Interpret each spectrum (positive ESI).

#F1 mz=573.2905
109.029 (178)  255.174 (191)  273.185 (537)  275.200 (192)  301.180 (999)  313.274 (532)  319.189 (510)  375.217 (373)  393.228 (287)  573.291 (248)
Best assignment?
The ion is C28H45O12+. (p = 0.97). Elutes at 5.9 min.
Peak assignments: 573.291 = precursor; 393.228 = C22H33O6+ loss of C6H12O6; 375.217 = C22H31O5+ loss of C6H14O7; 319.189 = C19H27O4+; 313.274 = C19H37O3+; 301.180 = C19H25O3+; 275.200 = C18H27O2+; 273.185 = C18H25O2+; 255.174 = C18H23O+; 109.029 = C6H5O2+

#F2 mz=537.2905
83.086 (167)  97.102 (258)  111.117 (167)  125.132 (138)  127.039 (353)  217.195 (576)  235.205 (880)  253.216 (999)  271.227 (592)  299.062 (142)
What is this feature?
Likely formula C25H44O12 ([M+H]+, ion C25H45O12+). Class: Fatty Acyls. (p = 0.99). Elutes at 5.8 min.
Peak assignments: 299.062 = C9H15O11+; 271.227 = C16H31O3+; 253.216 = C16H29O2+; 235.205 = C16H27O+; 217.195 = C16H25+; 127.039 = C6H7O3+; 125.132 = C9H17+; 111.117 = C8H15+; 97.102 = C7H13+; 83.086 = C6H11+

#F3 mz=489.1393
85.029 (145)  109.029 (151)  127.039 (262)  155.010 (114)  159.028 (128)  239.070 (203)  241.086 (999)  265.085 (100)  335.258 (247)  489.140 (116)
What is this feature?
Likely formula C24H24O11 ([M+H]+, ion C24H25O11+). (p = 0.97). Elutes at 6.0 min.
Peak assignments: 489.140 = precursor; 265.085 = C17H13O3+; 241.086 = C15H13O3+; 239.070 = C15H11O3+; 159.028 = C6H7O5+; 127.039 = C6H7O3+; 109.029 = C6H5O2+; 85.029 = C4H5O2+

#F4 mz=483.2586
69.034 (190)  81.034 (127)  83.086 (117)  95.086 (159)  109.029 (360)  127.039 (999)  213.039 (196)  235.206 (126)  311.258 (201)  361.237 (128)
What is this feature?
Ion formula probably C25H39O9+. Another ion of the same compound would help confirm this. (p = 0.81). Elutes at 5.8 min.
Peak assignments: 361.237 = C22H33O4+ loss of C3H6O5; 311.258 = C19H35O3+ loss of C6H4O6; 235.206 = C16H27O+; 213.039 = C9H9O6+; 127.039 = C6H7O3+; 109.029 = C6H5O2+; 95.086 = C7H11+; 83.086 = C6H11+; 81.034 = C5H5O+; 69.034 = C4H5O+

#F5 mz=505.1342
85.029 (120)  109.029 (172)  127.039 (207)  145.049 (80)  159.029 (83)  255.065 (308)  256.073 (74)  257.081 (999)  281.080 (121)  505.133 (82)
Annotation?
Likely formula C24H24O12 ([M+H]+, ion C24H25O12+). (p = 0.99). Elutes at 5.7 min.
Peak assignments: 505.133 = precursor; 281.080 = C17H13O4+; 257.081 = C15H13O4+; 255.065 = C15H11O4+; 159.029 = C6H7O5+; 145.049 = C6H9O4+; 127.039 = C6H7O3+; 109.029 = C6H5O2+; 85.029 = C4H5O2+

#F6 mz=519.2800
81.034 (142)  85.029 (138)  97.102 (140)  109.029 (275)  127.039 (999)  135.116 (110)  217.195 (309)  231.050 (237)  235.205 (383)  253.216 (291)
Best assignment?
Likely formula C25H42O11 ([M+H]+, ion C25H43O11+). (p = 0.94). Elutes at 5.8 min.
Peak assignments: 253.216 = C16H29O2+; 235.205 = C16H27O+; 231.050 = C9H11O7+; 217.195 = C16H25+; 135.116 = C10H15+; 127.039 = C6H7O3+; 109.029 = C6H5O2+; 97.102 = C7H13+; 85.029 = C4H5O2+; 81.034 = C5H5O+

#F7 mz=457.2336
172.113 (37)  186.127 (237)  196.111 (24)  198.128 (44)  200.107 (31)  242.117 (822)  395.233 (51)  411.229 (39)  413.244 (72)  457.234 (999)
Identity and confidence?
Ion formula probably C25H33N2O6+. (p = 0.87). Elutes at 6.3 min.
Peak assignments: 457.234 = precursor; 413.244 = C24H33N2O4+ loss of CO2; 411.229 = C24H31N2O4+ loss of CH2O2; 395.233 = C24H31N2O3+ loss of CH2O3; 242.117 = C15H16NO2+; 198.128 = C14H16N+; 186.127 = C13H16N+; 172.113 = C12H14N+

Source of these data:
Organism or sample type: Aloe vera
Mass spectrometer: Orbitrap Fusion
Setting: botanical garden, adult live plants
Material: flower
Dataset: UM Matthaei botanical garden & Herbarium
Keywords: Plant peptides
